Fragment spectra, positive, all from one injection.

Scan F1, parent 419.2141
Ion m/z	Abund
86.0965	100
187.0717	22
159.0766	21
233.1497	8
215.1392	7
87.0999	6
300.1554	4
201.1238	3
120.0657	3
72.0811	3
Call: Fragment formulas: 233.1497 C10H21N2O4+, 215.1392 C10H19N2O3+, 187.0717 C7H11N2O4+, 159.0766 C6H11N2O3+, 86.0965 C5H12N+. C17H31N4O8+; most likely C17H30N4O8 as [M+H]+. No structure assigned. Likely class: Polypeptides. Observed at 0.7 min.

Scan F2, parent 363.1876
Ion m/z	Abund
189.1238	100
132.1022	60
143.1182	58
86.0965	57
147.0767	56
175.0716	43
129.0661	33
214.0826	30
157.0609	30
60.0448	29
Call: Fragment formulas: 189.1238 C8H17N2O3+, 143.1182 C7H15N2O+, 132.1022 C6H14NO2+, 86.0965 C5H12N+. C14H27N4O7+; most likely C14H26N4O7 as [M+H]+. No structure assigned. Likely class: Polypeptides. Observed at 0.7 min.
Candidates for C14H26N4O7 [M+H]+, with the chance of each: 15% CC(C)CC(NC(=O)CNC(=O)C(CO)NC(=O)C(N)CO)C(=O)O (in silico); 85% none of these

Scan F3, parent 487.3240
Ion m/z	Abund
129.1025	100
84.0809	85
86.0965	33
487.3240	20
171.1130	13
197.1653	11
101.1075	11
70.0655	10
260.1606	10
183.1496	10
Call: Main product ions: 129.1025 C6H13N2O+, 86.0965 C5H12N+, 84.0809 C5H10N+. C22H43N6O6+; most likely C22H42N6O6 as [M+H]+. No structure assigned. Observed at 0.8 min.

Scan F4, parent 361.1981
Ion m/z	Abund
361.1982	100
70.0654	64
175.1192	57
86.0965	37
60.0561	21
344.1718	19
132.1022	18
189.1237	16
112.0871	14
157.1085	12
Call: Assigned ions: 344.1718 C17H22N5O3+, 189.1237 C8H17N2O3+, 175.1192 C6H15N4O2+, 132.1022 C6H14NO2+, 86.0965 C5H12N+, 70.0654 C4H8N+. C17H25N6O3+; most likely C17H24N6O3 as [M+H]+. No structure assigned. Likely class: Carboxylic acids and derivatives. Observed at 0.8 min.
Candidates for C17H24N6O3 [M+H]+, with the chance of each: 19% N=C(N)NCCCC(N)C(=O)NC(Cc1c[nH]c2ccccc12)C(=O)O; 81% none of these

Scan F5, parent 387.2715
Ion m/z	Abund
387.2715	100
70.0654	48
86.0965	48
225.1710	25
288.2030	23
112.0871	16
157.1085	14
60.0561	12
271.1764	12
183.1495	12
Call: Main product ions: 288.2030 C12H26N5O3+, 225.1710 C11H21N4O+, 86.0965 C5H12N+, 70.0654 C4H8N+. C17H35N6O4+; most likely C17H34N6O4 as [M+H]+. No structure assigned. Observed at 0.8 min.

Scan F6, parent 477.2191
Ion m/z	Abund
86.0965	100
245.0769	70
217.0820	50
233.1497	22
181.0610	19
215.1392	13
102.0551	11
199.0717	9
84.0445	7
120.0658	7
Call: Fragment formulas: 245.0769 C9H13N2O6+, 233.1497 C10H21N2O4+, 217.0820 C8H13N2O5+, 86.0965 C5H12N+. C19H33N4O10+; most likely C19H32N4O10 as [M+H]+. No structure assigned. Likely class: Polypeptides. Observed at 0.8 min.

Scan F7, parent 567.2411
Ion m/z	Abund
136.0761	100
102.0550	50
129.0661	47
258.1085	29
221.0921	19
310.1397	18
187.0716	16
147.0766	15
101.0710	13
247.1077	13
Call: Main product ions: 310.1397 C14H20N3O5+, 258.1085 C10H16N3O5+, 221.0921 C11H13N2O3+, 136.0761 C8H10NO+, 129.0661 C5H9N2O2+, 102.0550 C4H8NO2+. C24H35N6O10+; most likely C24H34N6O10 as [M+H]+. No structure assigned. Likely class: Polypeptides. Observed at 0.8 min.

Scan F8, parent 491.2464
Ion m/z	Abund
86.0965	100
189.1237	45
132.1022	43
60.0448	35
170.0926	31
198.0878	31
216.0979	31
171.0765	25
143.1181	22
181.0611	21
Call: Fragments: 189.1237 C8H17N2O3+, 132.1022 C6H14NO2+, 86.0965 C5H12N+. C19H35N6O9+; most likely C19H34N6O9 as [M+H]+. No structure assigned. Likely class: Polypeptides. Observed at 0.8 min.
Candidates for C19H34N6O9 [M+H]+, with the chance of each: 13% CC(C)CC(NC(=O)CNC(=O)C(CO)NC(=O)C(CO)NC(=O)C(N)CCC(N)=O)C(=O)O (in silico); 87% none of these

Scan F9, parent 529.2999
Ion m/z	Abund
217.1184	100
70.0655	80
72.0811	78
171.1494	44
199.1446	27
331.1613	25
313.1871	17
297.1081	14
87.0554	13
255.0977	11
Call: Fragment formulas: 331.1613 C13H23N4O6+, 217.1184 C9H17N2O4+, 199.1446 C10H19N2O2+, 171.1494 C9H19N2O+, 72.0811 C4H10N+, 70.0655 C4H8N+. C23H41N6O8+; most likely C23H40N6O8 as [M+H]+. No structure assigned. Likely class: Polypeptides. Observed at 0.8 min.
Candidates for C23H40N6O8 [M+H]+, with the chance of each: 17% CC(C)C(N)C(=O)NC(C(=O)NC(CC(N)=O)C(=O)N1CCCC1C(=O)NC(C(=O)O)C(C)O)C(C)C (in silico); 83% none of these

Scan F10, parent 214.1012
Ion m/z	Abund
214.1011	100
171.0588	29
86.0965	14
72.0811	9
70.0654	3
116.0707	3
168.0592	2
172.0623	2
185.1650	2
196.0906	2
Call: Fragment formulas: 196.0906 C9H14N3S+, 171.0588 C7H11N2OS+, 168.0592 C7H10N3S+, 86.0965 C5H12N+, 72.0811 C4H10N+, 70.0654 C4H8N+. Best formula C9H15N3OS as [M+H]+; not identified further. Observed at 0.9 min.

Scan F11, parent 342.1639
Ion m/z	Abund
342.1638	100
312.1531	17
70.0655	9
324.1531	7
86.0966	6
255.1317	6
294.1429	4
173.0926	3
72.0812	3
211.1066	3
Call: C13H25N3NaO6+; most likely C13H25N3O6 as [M+Na]+. No structure assigned. Observed at 1.0 min.

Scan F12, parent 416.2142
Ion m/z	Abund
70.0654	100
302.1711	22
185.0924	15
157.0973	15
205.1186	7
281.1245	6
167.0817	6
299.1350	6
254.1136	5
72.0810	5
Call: Assigned ions: 302.1711 C13H24N3O5+, 185.0924 C8H13N2O3+, 70.0654 C4H8N+. C17H30N5O7+; most likely C17H29N5O7 as [M+H]+. No structure assigned. Likely class: Polypeptides. Observed at 1.0 min.

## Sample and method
Organism: Homo sapiens
Instrument: Q Exactive
Preparation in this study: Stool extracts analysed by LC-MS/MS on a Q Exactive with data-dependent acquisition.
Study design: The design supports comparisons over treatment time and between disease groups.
Sample: clinical group: Crohn's disease; material: feces; time: week 1
Study: Untargeted Metabolomics Samples UCSD
